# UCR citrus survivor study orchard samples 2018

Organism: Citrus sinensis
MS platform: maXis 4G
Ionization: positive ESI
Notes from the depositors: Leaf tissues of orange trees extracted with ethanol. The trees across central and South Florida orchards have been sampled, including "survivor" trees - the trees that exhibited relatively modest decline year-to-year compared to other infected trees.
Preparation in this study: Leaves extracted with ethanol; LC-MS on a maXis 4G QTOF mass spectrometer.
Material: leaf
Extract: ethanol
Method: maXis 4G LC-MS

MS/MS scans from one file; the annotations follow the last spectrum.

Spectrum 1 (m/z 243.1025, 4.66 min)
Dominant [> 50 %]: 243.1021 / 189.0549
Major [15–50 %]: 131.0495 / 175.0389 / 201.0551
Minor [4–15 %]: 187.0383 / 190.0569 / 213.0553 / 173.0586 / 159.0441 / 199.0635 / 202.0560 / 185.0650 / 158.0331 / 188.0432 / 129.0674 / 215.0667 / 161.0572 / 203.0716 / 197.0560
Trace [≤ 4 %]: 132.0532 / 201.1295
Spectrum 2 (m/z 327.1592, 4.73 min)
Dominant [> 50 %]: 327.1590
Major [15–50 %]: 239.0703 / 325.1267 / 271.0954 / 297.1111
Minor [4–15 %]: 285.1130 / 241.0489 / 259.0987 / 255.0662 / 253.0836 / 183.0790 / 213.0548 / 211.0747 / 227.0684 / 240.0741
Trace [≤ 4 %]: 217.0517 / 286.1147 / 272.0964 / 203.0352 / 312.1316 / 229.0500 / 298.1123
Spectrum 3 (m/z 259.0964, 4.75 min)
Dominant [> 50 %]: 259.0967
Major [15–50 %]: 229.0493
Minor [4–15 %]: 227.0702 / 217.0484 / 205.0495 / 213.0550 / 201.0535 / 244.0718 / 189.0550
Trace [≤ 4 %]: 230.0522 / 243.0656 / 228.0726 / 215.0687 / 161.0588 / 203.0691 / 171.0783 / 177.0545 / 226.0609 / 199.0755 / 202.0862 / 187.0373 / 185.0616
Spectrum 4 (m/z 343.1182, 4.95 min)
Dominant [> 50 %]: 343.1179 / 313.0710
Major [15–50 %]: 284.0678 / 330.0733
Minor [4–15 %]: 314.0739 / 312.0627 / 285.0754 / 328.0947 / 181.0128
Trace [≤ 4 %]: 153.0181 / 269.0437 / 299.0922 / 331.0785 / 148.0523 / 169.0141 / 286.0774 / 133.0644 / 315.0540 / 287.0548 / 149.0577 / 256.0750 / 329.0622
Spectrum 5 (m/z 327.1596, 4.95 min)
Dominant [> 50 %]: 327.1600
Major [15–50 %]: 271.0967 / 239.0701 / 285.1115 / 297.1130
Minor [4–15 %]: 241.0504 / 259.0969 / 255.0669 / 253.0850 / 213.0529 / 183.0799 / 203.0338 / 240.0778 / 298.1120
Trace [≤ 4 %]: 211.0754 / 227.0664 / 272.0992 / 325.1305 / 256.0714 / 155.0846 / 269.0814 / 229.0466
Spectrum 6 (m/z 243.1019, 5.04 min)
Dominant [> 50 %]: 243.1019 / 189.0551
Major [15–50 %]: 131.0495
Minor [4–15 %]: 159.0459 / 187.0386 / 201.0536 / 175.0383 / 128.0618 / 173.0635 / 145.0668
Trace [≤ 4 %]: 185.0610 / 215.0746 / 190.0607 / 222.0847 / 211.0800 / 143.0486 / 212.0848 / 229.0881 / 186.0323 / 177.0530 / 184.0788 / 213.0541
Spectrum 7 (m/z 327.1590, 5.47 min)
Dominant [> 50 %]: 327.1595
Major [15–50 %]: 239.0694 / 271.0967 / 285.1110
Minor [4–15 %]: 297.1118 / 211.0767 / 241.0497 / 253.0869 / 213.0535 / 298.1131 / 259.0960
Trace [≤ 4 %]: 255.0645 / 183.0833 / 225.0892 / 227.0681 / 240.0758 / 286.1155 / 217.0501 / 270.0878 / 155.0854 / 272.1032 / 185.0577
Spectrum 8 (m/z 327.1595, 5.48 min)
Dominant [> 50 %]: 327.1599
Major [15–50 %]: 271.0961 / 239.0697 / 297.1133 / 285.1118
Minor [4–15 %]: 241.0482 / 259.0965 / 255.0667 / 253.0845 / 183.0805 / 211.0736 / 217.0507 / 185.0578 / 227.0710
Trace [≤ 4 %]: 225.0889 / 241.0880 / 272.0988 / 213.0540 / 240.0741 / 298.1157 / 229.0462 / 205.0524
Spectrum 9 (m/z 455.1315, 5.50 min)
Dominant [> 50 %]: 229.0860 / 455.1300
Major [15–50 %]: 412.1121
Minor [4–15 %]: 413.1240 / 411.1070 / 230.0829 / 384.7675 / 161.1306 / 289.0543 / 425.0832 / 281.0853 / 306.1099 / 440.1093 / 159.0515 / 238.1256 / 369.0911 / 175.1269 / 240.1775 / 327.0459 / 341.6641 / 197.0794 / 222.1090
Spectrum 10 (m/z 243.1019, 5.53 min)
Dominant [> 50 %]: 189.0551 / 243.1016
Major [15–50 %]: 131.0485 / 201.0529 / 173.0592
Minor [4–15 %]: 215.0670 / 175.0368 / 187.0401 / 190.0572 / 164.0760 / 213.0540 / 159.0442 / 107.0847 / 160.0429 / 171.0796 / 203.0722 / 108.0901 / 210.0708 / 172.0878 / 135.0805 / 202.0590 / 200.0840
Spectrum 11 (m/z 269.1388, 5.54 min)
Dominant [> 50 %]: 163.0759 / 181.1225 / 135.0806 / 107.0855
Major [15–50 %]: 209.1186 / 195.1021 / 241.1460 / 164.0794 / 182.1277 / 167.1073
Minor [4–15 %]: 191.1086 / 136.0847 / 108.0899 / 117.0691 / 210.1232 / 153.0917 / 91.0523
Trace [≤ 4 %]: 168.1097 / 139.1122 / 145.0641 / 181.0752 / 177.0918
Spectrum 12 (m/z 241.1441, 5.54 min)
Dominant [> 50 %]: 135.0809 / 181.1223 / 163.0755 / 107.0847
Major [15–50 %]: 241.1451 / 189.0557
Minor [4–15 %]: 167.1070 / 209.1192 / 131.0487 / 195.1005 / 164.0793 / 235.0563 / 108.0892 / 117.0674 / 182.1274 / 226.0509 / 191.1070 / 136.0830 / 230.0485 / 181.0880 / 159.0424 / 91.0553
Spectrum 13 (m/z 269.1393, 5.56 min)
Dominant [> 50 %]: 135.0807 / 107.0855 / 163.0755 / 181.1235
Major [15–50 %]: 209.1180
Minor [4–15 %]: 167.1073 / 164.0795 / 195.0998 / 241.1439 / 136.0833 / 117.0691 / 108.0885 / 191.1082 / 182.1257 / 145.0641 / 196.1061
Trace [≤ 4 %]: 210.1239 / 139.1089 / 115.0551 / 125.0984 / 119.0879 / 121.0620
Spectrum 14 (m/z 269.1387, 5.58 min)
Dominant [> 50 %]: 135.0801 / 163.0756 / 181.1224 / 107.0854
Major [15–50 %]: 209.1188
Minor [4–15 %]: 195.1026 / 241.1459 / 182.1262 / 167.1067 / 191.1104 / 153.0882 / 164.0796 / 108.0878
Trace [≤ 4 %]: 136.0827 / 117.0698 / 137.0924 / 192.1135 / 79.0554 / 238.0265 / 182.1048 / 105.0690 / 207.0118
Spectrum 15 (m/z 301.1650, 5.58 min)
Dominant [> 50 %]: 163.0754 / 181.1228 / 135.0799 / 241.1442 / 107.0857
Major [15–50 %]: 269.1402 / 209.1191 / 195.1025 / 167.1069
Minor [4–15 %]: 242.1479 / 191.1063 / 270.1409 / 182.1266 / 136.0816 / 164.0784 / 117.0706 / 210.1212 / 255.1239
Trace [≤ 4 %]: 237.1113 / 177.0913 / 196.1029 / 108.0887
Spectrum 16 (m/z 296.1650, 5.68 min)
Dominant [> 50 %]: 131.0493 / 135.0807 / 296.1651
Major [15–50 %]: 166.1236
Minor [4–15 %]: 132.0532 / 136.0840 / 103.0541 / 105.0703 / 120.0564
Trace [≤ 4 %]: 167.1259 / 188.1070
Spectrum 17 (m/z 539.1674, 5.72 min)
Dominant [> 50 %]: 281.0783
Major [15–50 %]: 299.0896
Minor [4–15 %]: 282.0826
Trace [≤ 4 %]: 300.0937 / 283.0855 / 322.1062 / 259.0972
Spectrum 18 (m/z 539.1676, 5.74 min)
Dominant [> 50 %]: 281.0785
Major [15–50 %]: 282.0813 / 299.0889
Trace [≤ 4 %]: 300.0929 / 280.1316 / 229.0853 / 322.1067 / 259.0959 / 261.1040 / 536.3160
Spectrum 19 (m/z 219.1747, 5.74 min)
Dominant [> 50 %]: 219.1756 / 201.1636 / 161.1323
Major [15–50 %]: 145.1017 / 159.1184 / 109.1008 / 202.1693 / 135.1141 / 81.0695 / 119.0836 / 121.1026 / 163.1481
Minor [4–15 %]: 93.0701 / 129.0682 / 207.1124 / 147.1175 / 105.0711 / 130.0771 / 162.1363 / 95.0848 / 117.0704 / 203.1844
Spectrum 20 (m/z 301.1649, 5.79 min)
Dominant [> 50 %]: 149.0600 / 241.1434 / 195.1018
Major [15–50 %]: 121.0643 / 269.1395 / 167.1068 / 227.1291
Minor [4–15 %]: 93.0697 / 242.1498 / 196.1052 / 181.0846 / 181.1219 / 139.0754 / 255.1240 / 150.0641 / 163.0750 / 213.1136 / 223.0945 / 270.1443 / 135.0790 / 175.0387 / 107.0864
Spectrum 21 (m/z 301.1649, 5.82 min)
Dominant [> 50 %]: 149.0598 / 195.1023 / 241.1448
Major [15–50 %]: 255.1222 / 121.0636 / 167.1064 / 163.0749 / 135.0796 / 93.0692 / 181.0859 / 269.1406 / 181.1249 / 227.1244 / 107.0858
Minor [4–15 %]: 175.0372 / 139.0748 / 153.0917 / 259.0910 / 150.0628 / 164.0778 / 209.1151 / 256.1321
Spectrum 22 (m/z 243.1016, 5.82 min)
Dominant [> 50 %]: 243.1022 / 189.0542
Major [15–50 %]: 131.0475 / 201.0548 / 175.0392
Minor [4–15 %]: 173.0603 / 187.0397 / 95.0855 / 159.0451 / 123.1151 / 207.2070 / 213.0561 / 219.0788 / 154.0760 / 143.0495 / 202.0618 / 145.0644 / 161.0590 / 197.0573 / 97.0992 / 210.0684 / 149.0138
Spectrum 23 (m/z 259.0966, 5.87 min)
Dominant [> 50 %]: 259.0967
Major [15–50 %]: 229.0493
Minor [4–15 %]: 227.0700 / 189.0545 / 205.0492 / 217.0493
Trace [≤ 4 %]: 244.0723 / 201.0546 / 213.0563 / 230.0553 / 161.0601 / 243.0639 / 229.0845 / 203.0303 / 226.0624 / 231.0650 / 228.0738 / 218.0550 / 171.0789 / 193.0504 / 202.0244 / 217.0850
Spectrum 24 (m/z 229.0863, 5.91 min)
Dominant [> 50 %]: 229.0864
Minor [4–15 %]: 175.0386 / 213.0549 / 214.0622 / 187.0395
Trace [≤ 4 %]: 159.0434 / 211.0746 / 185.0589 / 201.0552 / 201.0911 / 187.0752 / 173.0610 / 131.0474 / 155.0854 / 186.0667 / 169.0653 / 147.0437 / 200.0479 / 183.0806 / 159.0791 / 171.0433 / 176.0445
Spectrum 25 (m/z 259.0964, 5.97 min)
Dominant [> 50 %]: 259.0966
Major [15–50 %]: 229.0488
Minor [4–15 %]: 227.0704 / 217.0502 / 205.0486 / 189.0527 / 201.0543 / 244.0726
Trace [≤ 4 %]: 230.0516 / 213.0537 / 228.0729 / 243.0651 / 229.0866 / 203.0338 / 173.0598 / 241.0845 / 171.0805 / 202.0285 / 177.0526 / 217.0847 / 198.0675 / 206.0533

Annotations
1 (243.1025): Composition C15H15O3+; not identified further.
Peak formulas, by exact mass: 131.0495 C9H7O+ loss of C6H8O2 | 159.0441 C10H7O2+ loss of C5H8O | 173.0586 C11H9O2+ loss of C4H6O | 175.0389 C10H7O3+ loss of C5H8 | 187.0383 C11H7O3+ loss of C4H8 | 189.0549 C11H9O3+ loss of C4H6 | 201.0551 C12H9O3+ loss of C3H6 | 213.0553 C13H9O3+ loss of C2H6 | 243.1021 precursor
2 (327.1592): Likely formula C20H22O4 ([M+H]+, ion C20H23O4+).
Peak formulas, by exact mass: 211.0747 C14H11O2+ loss of C6H12O2 | 213.0548 C13H9O3+ loss of C7H14O | 229.0500 C13H9O4+ loss of C7H14 | 239.0703 C15H11O3+ loss of C5H12O | 241.0489 C14H9O4+ loss of C6H14 | 271.0954 C16H15O4+ loss of C4H8 | 285.1130 C17H17O4+ loss of C3H6 | 297.1111 C18H17O4+ loss of C2H6 | 327.1590 precursor
Structure candidates for C20H22O4 [M+H]+, most likely first: Dentatin, C=CC(C)(C)c1c2c(c(OC)c3ccc(=O)oc13)C=CC(C)(C)O2 29% | C=CC(C)(C)c1c(OC)c2c(c3ccc(=O)oc13)OC(C)(C)C=C2 17% | other 54%
3 (259.0964): Likely formula C15H14O4 ([M+H]+, ion C15H15O4+). Likely class: Coumarins and derivatives.
Peak formulas, by exact mass: 161.0588 C10H9O2+ loss of C5H6O2 | 177.0545 C10H9O3+ loss of C5H6O | 189.0550 C11H9O3+ loss of C4H6O | 201.0535 C12H9O3+ loss of C3H6O | 205.0495 C11H9O4+ loss of C4H6 | 213.0550 C13H9O3+ loss of C2H6O | 217.0484 C12H9O4+ loss of C3H6 | 227.0702 C14H11O3+ loss of CH4O | 229.0493 C13H9O4+ loss of C2H6 | 243.0656 C14H11O4+ loss of CH4 | 259.0967 precursor
Structure candidates for C15H14O4 [M+H]+, most likely first: Xanthoxyletin, COc1c2c(cc3oc(=O)ccc13)OC(C)(C)C=C2 24% | 5-Methoxyseselin, COc1cc2c(c3oc(=O)ccc13)C=CC(C)(C)O2 7% | other 69%
4 (343.1182): C19H18O6, [M+H]+: 6-Demethoxytangeretin or an isomer (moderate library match). COc1ccc(-c2cc(=O)c3c(OC)cc(OC)c(OC)c3o2)cc1.
Peak formulas, by exact mass: 133.0644 C9H9O+ | 153.0181 C7H5O4+ loss of C12H14O2 | 181.0128 C8H5O5+ loss of C11H14O | 284.0678 C16H12O5+• | 285.0754 C16H13O5+ loss of C3H6O | 299.0922 C17H15O5+ loss of C2H4O | 313.0710 C17H13O6+ loss of C2H6 | 328.0947 C18H16O6+• | 343.1179 precursor
5 (327.1596): Likely formula C20H22O4 ([M+H]+, ion C20H23O4+).
Peak formulas, by exact mass: 155.0846 C12H11+ loss of C8H12O4 | 183.0799 C13H11O+ loss of C7H12O3 | 203.0338 C11H7O4+ loss of C9H16 | 211.0754 C14H11O2+ loss of C6H12O2 | 239.0701 C15H11O3+ loss of C5H12O | 240.0778 C15H12O3+• | 253.0850 C16H13O3+ loss of C4H10O | 259.0969 C15H15O4+ loss of C5H8 | 269.0814 C16H13O4+ loss of C4H10 | 271.0967 C16H15O4+ loss of C4H8 | 285.1115 C17H17O4+ loss of C3H6 | 297.1130 C18H17O4+ loss of C2H6 | 327.1600 precursor
Structure candidates for C20H22O4 [M+H]+, most likely first: Dentatin, C=CC(C)(C)c1c2c(c(OC)c3ccc(=O)oc13)C=CC(C)(C)O2 29% | C=CC(C)(C)c1c(OC)c2c(c3ccc(=O)oc13)OC(C)(C)C=C2 17% | other 54%
6 (243.1019): Composition C15H15O3+; not identified further.
Peak formulas, by exact mass: 131.0495 C9H7O+ loss of C6H8O2 | 143.0486 C10H7O+ loss of C5H8O2 | 175.0383 C10H7O3+ loss of C5H8 | 187.0386 C11H7O3+ loss of C4H8 | 189.0551 C11H9O3+ loss of C4H6 | 201.0536 C12H9O3+ loss of C3H6 | 243.1019 precursor
7 (327.1590): Likely formula C20H22O4 ([M+H]+, ion C20H23O4+).
Peak formulas, by exact mass: 155.0854 C12H11+ loss of C8H12O4 | 213.0535 C13H9O3+ loss of C7H14O | 217.0501 C12H9O4+ loss of C8H14 | 239.0694 C15H11O3+ loss of C5H12O | 241.0497 C14H9O4+ loss of C6H14 | 255.0645 C15H11O4+ loss of C5H12 | 259.0960 C15H15O4+ loss of C5H8 | 271.0967 C16H15O4+ loss of C4H8 | 285.1110 C17H17O4+ loss of C3H6 | 297.1118 C18H17O4+ loss of C2H6
Structure candidates for C20H22O4 [M+H]+, most likely first: Dentatin, C=CC(C)(C)c1c2c(c(OC)c3ccc(=O)oc13)C=CC(C)(C)O2 29% | C=CC(C)(C)c1c(OC)c2c(c3ccc(=O)oc13)OC(C)(C)C=C2 17% | other 54%
8 (327.1595): Likely formula C20H22O4 ([M+H]+, ion C20H23O4+).
Peak formulas, by exact mass: 183.0805 C13H11O+ loss of C7H12O3 | 213.0540 C13H9O3+ loss of C7H14O | 227.0710 C14H11O3+ loss of C6H12O | 239.0697 C15H11O3+ loss of C5H12O | 259.0965 C15H15O4+ loss of C5H8 | 271.0961 C16H15O4+ loss of C4H8 | 285.1118 C17H17O4+ loss of C3H6 | 327.1599 precursor
Structure candidates for C20H22O4 [M+H]+, most likely first: Dentatin, C=CC(C)(C)c1c2c(c(OC)c3ccc(=O)oc13)C=CC(C)(C)O2 29% | C=CC(C)(C)c1c(OC)c2c(c3ccc(=O)oc13)OC(C)(C)C=C2 17% | other 54%
9 (455.1315): Composition C22H24NaO9+; not identified further.
Peak formulas, by exact mass: 229.0860 C14H13O3+ | 289.0543 C11H13O9+ loss of C11H11Na | 412.1121 C20H21NaO8+• | 413.1240 C22H21O8+ loss of H3NaO | 425.0832 C20H18NaO9+ loss of C2H6 | 455.1300 precursor
10 (243.1019): Composition C15H15O3+; not identified further.
Peak formulas, by exact mass: 107.0847 C8H11+ loss of C7H4O3 | 131.0485 C9H7O+ loss of C6H8O2 | 135.0805 C9H11O+ loss of C6H4O2 | 159.0442 C10H7O2+ loss of C5H8O | 171.0796 C12H11O+ loss of C3H4O2 | 173.0592 C11H9O2+ loss of C4H6O | 189.0551 C11H9O3+ loss of C4H6 | 213.0540 C13H9O3+ loss of C2H6 | 243.1016 precursor
11 (269.1388): Composition C14H21O5+; not identified further.
Peak formulas, by exact mass: 107.0855 C8H11+ loss of C6H10O5 | 117.0691 C9H9+ loss of C5H12O5 | 135.0806 C9H11O+ loss of C5H10O4 | 153.0917 C9H13O2+ loss of C5H8O3 | 163.0759 C10H11O2+ loss of C4H10O3 | 167.1073 C10H15O2+ loss of C4H6O3 | 181.1225 C11H17O2+ loss of C3H4O3 | 195.1021 C11H15O3+ loss of C3H6O2
12 (241.1441): Likely formula C13H20O4 ([M+H]+, ion C13H21O4+).
Peak formulas, by exact mass: 107.0847 C8H11+ loss of C5H10O4 | 131.0487 C9H7O+ loss of C4H14O3 | 135.0809 C9H11O+ loss of C4H10O3 | 163.0755 C10H11O2+ loss of C3H10O2 | 167.1070 C10H15O2+ loss of C3H6O2 | 181.1223 C11H17O2+ loss of C2H4O2 | 191.1070 C12H15O2+ loss of CH6O2 | 195.1005 C11H15O3+ loss of C2H6O | 241.1451 precursor
13 (269.1393): Composition C14H21O5+; not identified further.
Peak formulas, by exact mass: 107.0855 C8H11+ loss of C6H10O5 | 117.0691 C9H9+ loss of C5H12O5 | 135.0807 C9H11O+ loss of C5H10O4 | 145.0641 C10H9O+ loss of C4H12O4 | 163.0755 C10H11O2+ loss of C4H10O3 | 167.1073 C10H15O2+ loss of C4H6O3 | 209.1180 C12H17O3+ loss of C2H4O2 | 241.1439 C13H21O4+ loss of CO
14 (269.1387): Composition C14H21O5+; not identified further.
Peak formulas, by exact mass: 107.0854 C8H11+ loss of C6H10O5 | 135.0801 C9H11O+ loss of C5H10O4 | 163.0756 C10H11O2+ loss of C4H10O3 | 167.1067 C10H15O2+ loss of C4H6O3 | 181.1224 C11H17O2+ loss of C3H4O3
15 (301.1650): Likely formula C15H24O6 ([M+H]+, ion C15H25O6+).
Peak formulas, by exact mass: 107.0857 C8H11+ loss of C7H14O6 | 117.0706 C9H9+ loss of C6H16O6 | 135.0799 C9H11O+ loss of C6H14O5 | 163.0754 C10H11O2+ loss of C5H14O4 | 167.1069 C10H15O2+ loss of C5H10O4 | 181.1228 C11H17O2+ loss of C4H8O4 | 191.1063 C12H15O2+ loss of C3H10O4 | 241.1442 C13H21O4+ loss of C2H4O2
16 (296.1650): Composition C19H22NO2+; not identified further.
Peak formulas, by exact mass: 103.0541 C8H7+ loss of C11H15NO2 | 105.0703 C8H9+ loss of C11H13NO2 | 131.0493 C9H7O+ loss of C10H15NO | 135.0807 C9H11O+ loss of C10H11NO | 296.1651 precursor
17 (539.1674): Composition C30H28NaO8+; not identified further.
Peak formulas, by exact mass: 281.0783 C15H14NaO4+ | 299.0896 C15H16NaO5+
18 (539.1676): Composition C30H28NaO8+; not identified further.
Peak formulas, by exact mass: 281.0785 C15H14NaO4+ | 299.0889 C15H16NaO5+
19 (219.1747): Composition C15H23O+; not identified further.
Peak formulas, by exact mass: 81.0695 C6H9+ loss of C9H14O | 93.0701 C7H9+ loss of C8H14O | 95.0848 C7H11+ loss of C8H12O | 109.1008 C8H13+ loss of C7H10O | 117.0704 C9H9+ loss of C6H14O | 130.0771 C10H10+• | 145.1017 C11H13+ loss of C4H10O | 147.1175 C11H15+ loss of C4H8O | 161.1323 C12H17+ loss of C3H6O | 163.1481 C12H19+ loss of C3H4O | 201.1636 C15H21+ loss of H2O | 219.1756 precursor
Structure candidates for C15H22O [M+H]+, most likely first: Buddledin C, C=C1CCC=C(C)C(=O)CC2C1CC2(C)C 21% | Solavetivone, C=C(C)C1CCC2(C1)C(C)=CC(=O)CC2C 6% | 8,12,12-trimethylbicyclo[9.1.0]dodeca-2,7-dien-4-one, CC1=CCCC(=O)C=CC2C(CC1)C2(C)C 4% | other 69%
20 (301.1649): Likely formula C15H24O6 ([M+H]+, ion C15H25O6+).
Peak formulas, by exact mass: 93.0697 C7H9+ | 107.0864 C8H11+ loss of C7H14O6 | 121.0643 C8H9O+ loss of C7H16O5 | 139.0754 C8H11O2+ loss of C7H14O4 | 149.0600 C9H9O2+ loss of C6H16O4 | 163.0750 C10H11O2+ loss of C5H14O4 | 167.1068 C10H15O2+ loss of C5H10O4 | 181.1219 C11H17O2+ loss of C4H8O4 | 195.1018 C11H15O3+ loss of C4H10O3 | 241.1434 C13H21O4+ loss of C2H4O2
21 (301.1649): Likely formula C15H24O6 ([M+H]+, ion C15H25O6+).
Peak formulas, by exact mass: 93.0692 C7H9+ | 107.0858 C8H11+ loss of C7H14O6 | 135.0796 C9H11O+ loss of C6H14O5 | 139.0748 C8H11O2+ loss of C7H14O4 | 149.0598 C9H9O2+ loss of C6H16O4 | 153.0917 C9H13O2+ loss of C6H12O4 | 163.0749 C10H11O2+ loss of C5H14O4 | 167.1064 C10H15O2+ loss of C5H10O4 | 181.0859 C10H13O3+ loss of C5H12O3 | 195.1023 C11H15O3+ loss of C4H10O3 | 255.1222 C13H19O5+ loss of C2H6O
22 (243.1016): Composition C15H15O3+; not identified further.
Peak formulas, by exact mass: 95.0855 C7H11+ loss of C8H4O3 | 143.0495 C10H7O+ loss of C5H8O2 | 145.0644 C10H9O+ loss of C5H6O2 | 161.0590 C10H9O2+ loss of C5H6O | 173.0603 C11H9O2+ loss of C4H6O | 175.0392 C10H7O3+ loss of C5H8 | 187.0397 C11H7O3+ loss of C4H8 | 189.0542 C11H9O3+ loss of C4H6 | 201.0548 C12H9O3+ loss of C3H6 | 243.1022 precursor
23 (259.0966): Likely formula C15H14O4 ([M+H]+, ion C15H15O4+). Likely class: Coumarins and derivatives.
Peak formulas, by exact mass: 161.0601 C10H9O2+ loss of C5H6O2 | 189.0545 C11H9O3+ loss of C4H6O | 201.0546 C12H9O3+ loss of C3H6O | 205.0492 C11H9O4+ loss of C4H6 | 217.0493 C12H9O4+ loss of C3H6 | 227.0700 C14H11O3+ loss of CH4O | 229.0493 C13H9O4+ loss of C2H6 | 231.0650 C13H11O4+ loss of C2H4 | 244.0723 C14H12O4+• | 259.0967 precursor
Structure candidates for C15H14O4 [M+H]+, most likely first: Xanthoxyletin, COc1c2c(cc3oc(=O)ccc13)OC(C)(C)C=C2 24% | 5-Methoxyseselin, COc1cc2c(c3oc(=O)ccc13)C=CC(C)(C)O2 7% | other 69%
24 (229.0863): Composition C14H13O3+; not identified further.
Peak formulas, by exact mass: 147.0437 C9H7O2+ loss of C5H6O | 155.0854 C12H11+ loss of C2H2O3 | 159.0434 C10H7O2+ loss of C4H6O | 169.0653 C12H9O+ loss of C2H4O2 | 171.0433 C11H7O2+ loss of C3H6O | 175.0386 C10H7O3+ loss of C4H6 | 183.0806 C13H11O+ loss of CH2O2 | 185.0589 C12H9O2+ loss of C2H4O | 186.0667 C12H10O2+• | 187.0395 C11H7O3+ loss of C3H6 | 187.0752 C12H11O2+ loss of C2H2O | 201.0552 C12H9O3+ loss of C2H4 | 201.0911 C13H13O2+ loss of CO | 211.0746 C14H11O2+ loss of H2O | 213.0549 C13H9O3+ loss of CH4 | 214.0622 C13H10O3+• | 229.0864 precursor
25 (259.0964): Composition C15H15O4+; not identified further.
Peak formulas, by exact mass: 171.0805 C12H11O+ loss of C3H4O3 | 173.0598 C11H9O2+ loss of C4H6O2 | 201.0543 C12H9O3+ loss of C3H6O | 203.0338 C11H7O4+ loss of C4H8 | 205.0486 C11H9O4+ loss of C4H6 | 213.0537 C13H9O3+ loss of C2H6O | 217.0502 C12H9O4+ loss of C3H6 | 227.0704 C14H11O3+ loss of CH4O | 229.0488 C13H9O4+ loss of C2H6 | 229.0866 C14H13O3+ loss of CH2O | 243.0651 C14H11O4+ loss of CH4 | 244.0726 C14H12O4+• | 259.0966 precursor
